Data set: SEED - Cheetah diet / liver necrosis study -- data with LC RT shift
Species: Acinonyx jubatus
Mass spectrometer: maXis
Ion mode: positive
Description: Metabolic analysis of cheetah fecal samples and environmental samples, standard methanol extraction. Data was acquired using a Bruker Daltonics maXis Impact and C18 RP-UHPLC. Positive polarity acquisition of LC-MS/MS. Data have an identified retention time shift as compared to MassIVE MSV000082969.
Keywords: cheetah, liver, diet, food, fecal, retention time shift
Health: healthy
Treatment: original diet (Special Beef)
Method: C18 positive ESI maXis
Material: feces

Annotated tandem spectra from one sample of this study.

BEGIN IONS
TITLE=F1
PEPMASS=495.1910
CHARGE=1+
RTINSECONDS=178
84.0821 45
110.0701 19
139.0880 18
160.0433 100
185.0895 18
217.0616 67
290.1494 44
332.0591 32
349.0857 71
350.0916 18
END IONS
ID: The ion is C22H31N4O7S+. This ion alone may not settle the call. Confidence 0.94.
Peak assignments: 349.0857: C16H17N2O5S+; 332.0591: C16H14NO5S+; 290.1494: C15H20N3O3+; 217.0616: C11H9N2O3+; 160.0433: C6H10NO2S+

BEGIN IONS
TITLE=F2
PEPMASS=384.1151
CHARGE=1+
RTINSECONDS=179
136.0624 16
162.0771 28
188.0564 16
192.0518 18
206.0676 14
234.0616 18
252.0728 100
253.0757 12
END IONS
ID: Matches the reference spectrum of S-N6-succinyladenosine. Formula C14H17N5O8, ion [M+H]+, structure O=C(O)CC(Nc1ncnc2c1ncn2C1OC(CO)C(O)C1O)C(=O)O. Belongs to Purine nucleosides.
Peak assignments: 252.0728: C9H10N5O4+ (*n1cnc2c(NC(CC(=O)O)C(=O)O)ncnc21); 206.0676: C8H8N5O2+; 192.0518: C7H6N5O2+; 188.0564: C8H6N5O+; 162.0771: C7H8N5+; 136.0624: C5H6N5+ protonated adenine

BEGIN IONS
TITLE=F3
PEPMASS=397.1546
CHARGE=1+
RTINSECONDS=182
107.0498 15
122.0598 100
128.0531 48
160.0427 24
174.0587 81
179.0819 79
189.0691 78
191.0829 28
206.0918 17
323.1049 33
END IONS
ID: C17H25N4O5S+; most likely C17H24N4O5S as [M+H]+. No structure assigned. Class: Carboxylic acids and derivatives. Confidence 0.95.
Peak assignments: 323.1049: C15H19N2O4S+ (loss of C2H6N2O); 206.0918: C10H12N3O2+; 179.0819: C9H11N2O2+; 174.0587: C7H12NO2S+; 160.0427: C6H10NO2S+; 128.0531: C6H10NS+; 122.0598: C7H8NO+; 107.0498: C7H7O+

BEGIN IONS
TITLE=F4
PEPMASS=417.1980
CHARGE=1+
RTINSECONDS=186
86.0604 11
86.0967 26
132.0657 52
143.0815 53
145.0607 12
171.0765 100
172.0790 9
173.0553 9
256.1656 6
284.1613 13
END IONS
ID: C17H29N4O8+; most likely C17H28N4O8 as [M+H]+. No structure assigned. Confidence 0.99.
Structure candidates for C17H28N4O8 [M+H]+, most likely first: CC(C)CC(NC(=O)CNC(=O)C(N)CC(=O)O)C(=O)N1CC(O)CC1C(=O)O (in silico) (0.07); CCC(C)C(NC(=O)C(CC(=O)O)NC(=O)CN)C(=O)N1CC(O)CC1C(=O)O (in silico) (0.04); other (0.89)
Peak assignments: 284.1613: C13H22N3O4+; 256.1656: C12H22N3O3+; 173.0553: C6H9N2O4+; 171.0765: C7H11N2O3+; 145.0607: C5H9N2O3+; 143.0815: C6H11N2O2+; 132.0657: C5H10NO3+; 86.0967: C5H12N+; 86.0604: C4H8NO+

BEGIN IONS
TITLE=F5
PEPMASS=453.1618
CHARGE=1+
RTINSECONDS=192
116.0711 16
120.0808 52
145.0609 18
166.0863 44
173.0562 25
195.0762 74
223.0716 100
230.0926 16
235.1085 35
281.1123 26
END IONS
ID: C19H25N4O9+; most likely C19H24N4O9 as [M+H]+. No structure assigned. Confidence 0.95.
Structure candidates for C19H24N4O9 [M+H]+, most likely first: NC(CC(=O)O)C(=O)NCC(=O)NC(CC(=O)O)C(=O)NC(Cc1ccccc1)C(=O)O (in silico) (0.08); NCC(=O)NC(CC(=O)O)C(=O)NC(CC(=O)O)C(=O)NC(Cc1ccccc1)C(=O)O (in silico) (0.07); other (0.85)
Peak assignments: 281.1123: C13H17N2O5+; 235.1085: C12H15N2O3+; 230.0926: C12H12N3O2+; 223.0716: C10H11N2O4+; 195.0762: C9H11N2O3+; 173.0562: C6H9N2O4+; 166.0863: C9H12NO2+; 145.0609: C5H9N2O3+; 120.0808: C8H10N+; 116.0711: C5H10NO2+

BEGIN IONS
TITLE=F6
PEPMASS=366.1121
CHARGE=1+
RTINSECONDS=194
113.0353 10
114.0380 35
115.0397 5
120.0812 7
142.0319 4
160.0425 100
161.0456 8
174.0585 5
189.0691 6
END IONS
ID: C16H20N3O5S+; most likely C16H19N3O5S as [M+H]+. No structure assigned. Class: Peptidomimetics. Confidence 0.94.
Structure candidates for C16H19N3O5S [M+H]+, most likely first: amoxicillin diketopiperazine, CC1(C)SC(C2NC(=O)C(c3ccc(O)cc3)NC2=O)NC1C(=O)O (0.18); other (0.82)
Peak assignments: 174.0585: C7H12NO2S+; 160.0425: C6H10NO2S+; 142.0319: C6H8NOS+; 120.0812: C8H10N+; 114.0380: C5H8NS+; 113.0353: C4H5N2O2+

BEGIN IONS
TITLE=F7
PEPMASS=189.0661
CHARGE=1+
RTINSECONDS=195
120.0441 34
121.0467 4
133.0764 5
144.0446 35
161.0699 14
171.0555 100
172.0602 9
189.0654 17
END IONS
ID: The ion is C10H9N2O2+. Confidence 1.00.
Peak assignments: 189.0654: C10H9N2O2+ precursor; 171.0555: C10H7N2O+ (loss of H2O); 144.0446: C9H6NO+ (loss of CH3NO); 133.0764: C8H9N2+ (loss of C2O2); 120.0441: C7H6NO+ (loss of C3H3NO)

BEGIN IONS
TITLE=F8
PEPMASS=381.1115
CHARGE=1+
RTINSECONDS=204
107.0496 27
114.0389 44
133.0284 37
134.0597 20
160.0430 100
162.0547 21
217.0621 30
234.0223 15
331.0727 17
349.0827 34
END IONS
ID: C17H21N2O6S+; most likely C17H20N2O6S as [M+H]+. No structure assigned. Class: Peptidomimetics. Confidence 0.94.
Structure candidates for C17H20N2O6S [M+H]+, most likely first: COC1(NC(=O)COc2ccccc2)C(=O)N2C(C(=O)O)C(C)(C)SC21 (0.13); other (0.87)
Peak assignments: 234.0223: C11H8NO3S+; 162.0547: C9H8NO2+; 160.0430: C6H10NO2S+; 134.0597: C8H8NO+; 133.0284: C8H5O2+; 107.0496: C7H7O+

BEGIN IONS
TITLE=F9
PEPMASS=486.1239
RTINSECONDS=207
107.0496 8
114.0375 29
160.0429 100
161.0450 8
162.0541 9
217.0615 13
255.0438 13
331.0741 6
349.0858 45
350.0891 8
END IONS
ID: No confident match or formula.

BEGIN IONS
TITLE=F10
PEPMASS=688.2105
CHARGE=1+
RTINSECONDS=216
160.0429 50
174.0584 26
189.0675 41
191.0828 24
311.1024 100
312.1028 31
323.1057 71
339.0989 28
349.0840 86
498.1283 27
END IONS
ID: The ion is C31H38N5O9S2+. This ion alone may not settle the call. Confidence 0.95.
Peak assignments: 174.0584: C7H12NO2S+; 160.0429: C6H10NO2S+

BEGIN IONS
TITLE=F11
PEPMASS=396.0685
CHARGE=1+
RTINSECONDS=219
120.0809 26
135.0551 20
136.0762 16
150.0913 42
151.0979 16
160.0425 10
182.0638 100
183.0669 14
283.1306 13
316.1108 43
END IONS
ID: C16H18N3O5S2+; most likely C16H17N3O5S2 as [M+H]+. No structure assigned. Confidence 0.96.
Structure candidates for C16H17N3O5S2 [M+H]+, most likely first: COc1c(C)cnc(CSc2nc3ccc(OS(=O)(=O)O)cc3[nH]2)c1C (in silico) (0.22); other (0.78)
Peak assignments: 316.1108: C16H18N3O2S+ (loss of SO3); 283.1306: C16H17N3O2+•; 182.0638: C9H12NOS+; 160.0425: C6H10NO2S+; 150.0913: C9H12NO+; 136.0762: C8H10NO+; 135.0551: C7H7N2O+; 120.0809: C8H10N+

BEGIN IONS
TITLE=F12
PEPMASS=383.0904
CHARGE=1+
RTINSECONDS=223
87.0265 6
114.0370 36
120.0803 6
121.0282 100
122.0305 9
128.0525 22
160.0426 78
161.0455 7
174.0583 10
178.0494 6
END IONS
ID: C16H19N2O7S+; most likely C16H18N2O7S as [M+H]+. No structure assigned. Class: Carboxylic acids and derivatives. Confidence 0.94.
Structure candidates for C16H18N2O7S [M+H]+, most likely first: CC1(C)SC(C(NC(=O)C(=O)c2ccc(O)cc2)C(=O)O)NC1C(=O)O (in silico) (0.22); other (0.78)
Peak assignments: 178.0494: C9H8NO3+; 174.0583: C7H12NO2S+; 160.0426: C6H10NO2S+; 128.0525: C6H10NS+; 121.0282: C7H5O2+; 120.0803: C8H10N+; 114.0370: C5H8NS+; 87.0265: C4H7S+

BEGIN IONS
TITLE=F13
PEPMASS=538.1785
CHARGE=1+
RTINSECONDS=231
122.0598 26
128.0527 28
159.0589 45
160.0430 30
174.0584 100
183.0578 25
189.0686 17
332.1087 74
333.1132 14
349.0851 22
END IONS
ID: C23H32N5O6S2+; most likely C23H31N5O6S2 as [M+H]+. No structure assigned. Confidence 0.91.
Structure candidates for C23H31N5O6S2 [M+H]+, most likely first: CC1(C)SC(CNC(=O)C2N3C(=O)C(NC(=O)C(N)c4ccc(O)cc4)C3SC2(C)C)NC1C(=O)O (in silico) (0.23); other (0.77)
Peak assignments: 349.0851: C16H17N2O5S+; 332.1087: C13H22N3O3S2+; 189.0686: C7H13N2O2S+; 183.0578: C8H11N2OS+; 174.0584: C7H12NO2S+; 160.0430: C6H10NO2S+; 159.0589: C6H11N2OS+; 128.0527: C6H10NS+; 122.0598: C7H8NO+

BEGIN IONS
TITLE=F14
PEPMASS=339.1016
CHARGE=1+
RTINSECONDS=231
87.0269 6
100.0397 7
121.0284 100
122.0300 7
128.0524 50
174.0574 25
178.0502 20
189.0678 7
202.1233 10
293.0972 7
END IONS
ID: C15H19N2O5S+; most likely C15H18N2O5S as [M+H]+. No structure assigned. Class: Carboxylic acids and derivatives. Confidence 0.93.
Structure candidates for C15H18N2O5S [M+H]+, most likely first: CC1(C)SC(CNC(=O)C(=O)c2ccc(O)cc2)NC1C(=O)O (in silico) (0.12); CC1(C)SC(C(C=O)NC(=O)c2ccccc2O)NC1C(=O)O (in silico) (0.04); other (0.84)
Peak assignments: 202.1233: C13H16NO+; 178.0502: C9H8NO3+; 128.0524: C6H10NS+; 121.0284: C7H5O2+; 100.0397: C4H6NO2+; 87.0269: C4H7S+

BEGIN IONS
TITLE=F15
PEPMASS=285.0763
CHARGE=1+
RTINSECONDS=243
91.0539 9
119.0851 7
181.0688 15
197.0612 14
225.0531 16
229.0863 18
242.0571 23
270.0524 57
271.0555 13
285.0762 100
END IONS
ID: The ion is C16H13O5+. Confidence 1.00.
Structure candidates for C16H12O5 [M+H]+, most likely first: Obtusifolin, COc1c(O)c(C)cc2c1C(=O)c1c(O)cccc1C2=O (0.07); Glycitein, COc1cc2c(=O)c(-c3ccc(O)cc3)coc2cc1O (0.06); other (0.87)
Peak assignments: 285.0762: C16H13O5+ precursor; 270.0524: C15H10O5+•; 242.0571: C14H10O4+•; 229.0863: C14H13O3+ (loss of C2O2); 91.0539: C7H7+

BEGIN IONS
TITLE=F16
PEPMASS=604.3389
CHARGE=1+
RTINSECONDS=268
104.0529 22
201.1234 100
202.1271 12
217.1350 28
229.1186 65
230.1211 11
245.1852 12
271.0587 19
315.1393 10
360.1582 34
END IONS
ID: C27H50N5O8S+; most likely C27H49N5O8S as [M+H]+. No structure assigned. Class: Carboxylic acids and derivatives. Confidence 0.96.
Peak assignments: 360.1582: C15H26N3O5S+; 315.1393: C22H19O2+; 245.1852: C12H25N2O3+; 229.1186: C10H17N2O4+; 201.1234: C9H17N2O3+; 104.0529: C4H10NS+

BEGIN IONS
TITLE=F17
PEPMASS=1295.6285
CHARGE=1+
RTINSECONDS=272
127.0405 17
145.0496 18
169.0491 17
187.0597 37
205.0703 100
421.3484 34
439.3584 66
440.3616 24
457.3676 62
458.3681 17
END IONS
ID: C61H99O29+; most likely C61H98O29 as [M+H]+. No structure assigned. Class: Organooxygen compounds. Confidence 0.95.
Peak assignments: 457.3676: C30H49O3+; 439.3584: C30H47O2+; 421.3484: C30H45O+; 205.0703: C8H13O6+; 187.0597: C8H11O5+; 169.0491: C8H9O4+; 145.0496: C6H9O4+

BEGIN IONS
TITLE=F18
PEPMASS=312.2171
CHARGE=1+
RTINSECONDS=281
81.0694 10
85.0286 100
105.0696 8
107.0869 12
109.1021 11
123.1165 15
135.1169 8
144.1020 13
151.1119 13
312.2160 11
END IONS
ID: The ion is C17H30NO4+. Class: Fatty Acyls. Confidence 1.00.
Peak assignments: 312.2160: C17H30NO4+ precursor; 151.1119: C10H15O+; 144.1020: C7H14NO2+; 135.1169: C10H15+; 123.1165: C9H15+; 109.1021: C8H13+; 105.0696: C8H9+; 85.0286: C4H5O2+; 81.0694: C6H9+

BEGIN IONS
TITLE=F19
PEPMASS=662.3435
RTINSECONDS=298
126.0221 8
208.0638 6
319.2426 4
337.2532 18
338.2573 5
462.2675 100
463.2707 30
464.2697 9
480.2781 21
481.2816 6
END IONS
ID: No confident match or formula.

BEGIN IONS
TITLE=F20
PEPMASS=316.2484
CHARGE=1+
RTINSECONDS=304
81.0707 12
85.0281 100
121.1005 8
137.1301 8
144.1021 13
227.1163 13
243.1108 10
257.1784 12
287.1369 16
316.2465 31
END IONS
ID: The ion is C17H34NO4+. Class: Fatty Acyls. Confidence 1.00.
Peak assignments: 316.2465: C17H34NO4+ precursor; 144.1021: C7H14NO2+; 121.1005: C9H13+; 85.0281: C4H5O2+; 81.0707: C6H9+

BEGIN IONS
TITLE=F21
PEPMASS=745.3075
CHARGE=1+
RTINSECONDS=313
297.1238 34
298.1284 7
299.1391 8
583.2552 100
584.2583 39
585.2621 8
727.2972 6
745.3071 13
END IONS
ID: C39H45N4O11+; most likely C39H44N4O11 as [M+H]+. No structure assigned. Class: Tetrapyrroles and derivatives. Confidence 0.92.
Peak assignments: 745.3071: C39H45N4O11+ precursor; 727.2972: C39H43N4O10+ (loss of H2O); 583.2552: C33H35N4O6+; 299.1391: C17H19N2O3+; 297.1238: C17H17N2O3+

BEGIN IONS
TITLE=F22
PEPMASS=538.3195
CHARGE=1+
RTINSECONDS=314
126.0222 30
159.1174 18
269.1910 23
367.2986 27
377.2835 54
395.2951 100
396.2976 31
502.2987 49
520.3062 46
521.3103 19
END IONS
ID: The ion is C29H48NO6S+. Class: Steroids and steroid derivatives. Confidence 0.91.
Peak assignments: 502.2987: C29H44NO4S+ (loss of 2 H2O); 395.2951: C27H39O2+; 377.2835: C27H37O+; 367.2986: C26H39O+; 269.1910: C19H25O+; 159.1174: C12H15+; 126.0222: C2H8NO3S+

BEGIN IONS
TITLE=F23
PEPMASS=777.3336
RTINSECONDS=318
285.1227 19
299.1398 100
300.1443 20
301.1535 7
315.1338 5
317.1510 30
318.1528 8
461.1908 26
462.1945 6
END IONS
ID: Unassigned.

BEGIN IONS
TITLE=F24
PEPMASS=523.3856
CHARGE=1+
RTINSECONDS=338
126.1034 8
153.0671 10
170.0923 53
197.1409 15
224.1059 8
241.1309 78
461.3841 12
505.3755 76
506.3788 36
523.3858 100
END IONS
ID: C28H51N4O5+; most likely C28H50N4O5 as [M+H]+. No structure assigned. Confidence 0.90.
Structure candidates for C28H50N4O5 [M+H]+, most likely first: CCCCCCC(O)CCCCCCCCCCC(=O)NCCC(=O)NC(Cc1cncn1C)C(=O)O (in silico) (0.22); other (0.78)
Peak assignments: 523.3858: C28H51N4O5+ precursor; 505.3755: C28H49N4O4+ (loss of H2O); 461.3841: C27H49N4O2+ (loss of CH2O3); 241.1309: C12H19NO4+•; 224.1059: C13H12N4+•; 170.0923: C7H12N3O2+; 126.1034: C6H12N3+

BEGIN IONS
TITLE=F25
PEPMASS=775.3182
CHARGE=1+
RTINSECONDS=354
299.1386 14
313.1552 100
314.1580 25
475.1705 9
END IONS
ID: C40H47N4O12+; most likely C40H46N4O12 as [M+H]+. No structure assigned. Class: Tetrapyrroles and derivatives. Confidence 0.97.
Peak assignments: 475.1705: C23H27N2O9+; 313.1552: C18H21N2O3+; 299.1386: C17H19N2O3+

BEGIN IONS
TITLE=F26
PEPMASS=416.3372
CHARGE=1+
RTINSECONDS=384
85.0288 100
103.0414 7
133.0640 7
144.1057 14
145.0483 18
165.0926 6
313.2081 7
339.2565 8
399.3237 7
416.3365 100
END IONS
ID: The ion is C23H46NO5+. This ion alone may not settle the call. Confidence 0.92.
Peak assignments: 416.3365: C23H46NO5+ precursor; 133.0640: C9H9O+; 85.0288: C4H5O2+

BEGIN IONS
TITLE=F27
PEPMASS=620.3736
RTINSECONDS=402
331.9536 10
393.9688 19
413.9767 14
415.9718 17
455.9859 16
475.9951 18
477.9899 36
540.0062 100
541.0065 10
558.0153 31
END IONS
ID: No confident match or formula.

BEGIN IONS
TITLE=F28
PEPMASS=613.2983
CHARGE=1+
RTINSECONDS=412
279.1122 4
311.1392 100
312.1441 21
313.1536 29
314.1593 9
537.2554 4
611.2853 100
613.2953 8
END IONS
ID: C35H41N4O6+; most likely C35H40N4O6 as [M+H]+. No structure assigned. Class: Tetrapyrroles and derivatives. Confidence 0.92.
Structure candidates for C35H40N4O6 [M+H]+, most likely first: C=CC1=C(C)C(=Cc2[nH]c(Cc3[nH]c(C=C4NC(=O)C(C)=C4C=C)c(C)c3CCC(=O)OC)c(CCC(=O)OC)c2C)NC1=O (0.35); C=CC1=C(C)C(=O)NC1=Cc1[nH]c(Cc2[nH]c(C=C3NC(=O)C(C)=C3C=C)c(C)c2CCC(=O)OC)c(CCC(=O)OC)c1C (0.16); C=CC1=C(C)C(=Cc2[nH]c(Cc3[nH]c(C=C4NC(=O)C(C=C)=C4C)c(C)c3CCC(=O)OC)c(CCC(=O)OC)c2C)NC1=O (0.08); C=CC1=C(C)C(=O)NC1=Cc1[nH]c(Cc2[nH]c(C=C3NC(=O)C(C)=C3C=C)c(C)c2CC(C)C(=O)O)c(CC(C)C(=O)O)c1C (0.07); C=CC1=C(C)C(=Cc2[nH]c(Cc3[nH]c(C=C4NC(=O)C(C=C)=C4C)c(C)c3C(C)CC(=O)O)c(C(C)CC(=O)O)c2C)NC1=O (0.05); other (0.29)
Peak assignments: 613.2953: C35H41N4O6+ precursor; 313.1536: C18H21N2O3+; 311.1392: C18H19N2O3+; 279.1122: C17H15N2O2+

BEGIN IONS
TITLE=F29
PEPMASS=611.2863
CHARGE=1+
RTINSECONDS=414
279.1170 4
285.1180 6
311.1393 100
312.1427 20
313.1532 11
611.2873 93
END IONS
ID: C35H39N4O6+; most likely C35H38N4O6 as [M+H]+. No structure assigned. Class: Tetrapyrroles and derivatives. Confidence 0.96.
Structure candidates for C35H38N4O6 [M+H]+, most likely first: C=CC1=C(C)C(C=c2[nH]c(=Cc3[nH]c(C=C4NC(=O)C(C)=C4C=C)c(C)c3CCC(=O)OC)c(CCC(=O)OC)c2C)=NC1=O (0.30); C=CC1=C(C)C(C=C2NC(=O)C(CCC(=O)OC)=C2C)=NC1=Cc1[nH]c(C=C2NC(=O)C(CCC(=O)OC)=C2C)c(C=C)c1C (0.04); C=CC1=C(C)C(=O)NC1=Cc1[nH]c(C=c2[nH]c(=CC3=NC(=O)C(C)=C3C=C)c(C)c2CCC(=O)OC)c(CCC(=O)OC)c1C (0.03); other (0.63)
Peak assignments: 611.2873: C35H39N4O6+ precursor; 313.1532: C15H23NO6+•; 311.1393: C18H19N2O3+; 279.1170: C22H15+

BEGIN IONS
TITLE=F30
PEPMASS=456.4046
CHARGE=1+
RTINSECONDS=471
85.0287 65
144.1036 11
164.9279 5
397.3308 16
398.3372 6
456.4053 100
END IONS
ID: The ion is C27H54NO4+. Class: Fatty Acyls. Confidence 1.00.
Peak assignments: 456.4053: C27H54NO4+ precursor; 397.3308: C24H45O4+ (loss of C3H9N); 85.0287: C4H5O2+

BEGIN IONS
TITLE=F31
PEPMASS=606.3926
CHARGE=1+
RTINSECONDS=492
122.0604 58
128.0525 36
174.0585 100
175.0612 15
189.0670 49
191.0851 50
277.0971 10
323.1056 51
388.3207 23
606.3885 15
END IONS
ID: C33H56N3O5S+; most likely C33H55N3O5S as [M+H]+. No structure assigned. Class: Carboxylic acids and derivatives. Confidence 0.92.
Structure candidates for C33H55N3O5S [M+H]+, most likely first: CCCCCCCCCCCCCCCCCC(=O)NC(C(=O)NCC1NC(C(=O)O)C(C)(C)S1)c1ccc(O)cc1 (in silico) (0.14); CCCCCCCCCCCCCCCCCC(=O)Oc1ccc(C(N)C(=O)NCC2NC(C(=O)O)C(C)(C)S2)cc1 (in silico) (0.03); other (0.83)
Peak assignments: 606.3885: C33H56N3O5S+ precursor; 388.3207: C25H42NO2+; 277.0971: C17H13N2O2+; 174.0585: C7H12NO2S+; 128.0525: C6H10NS+; 122.0604: C7H8NO+
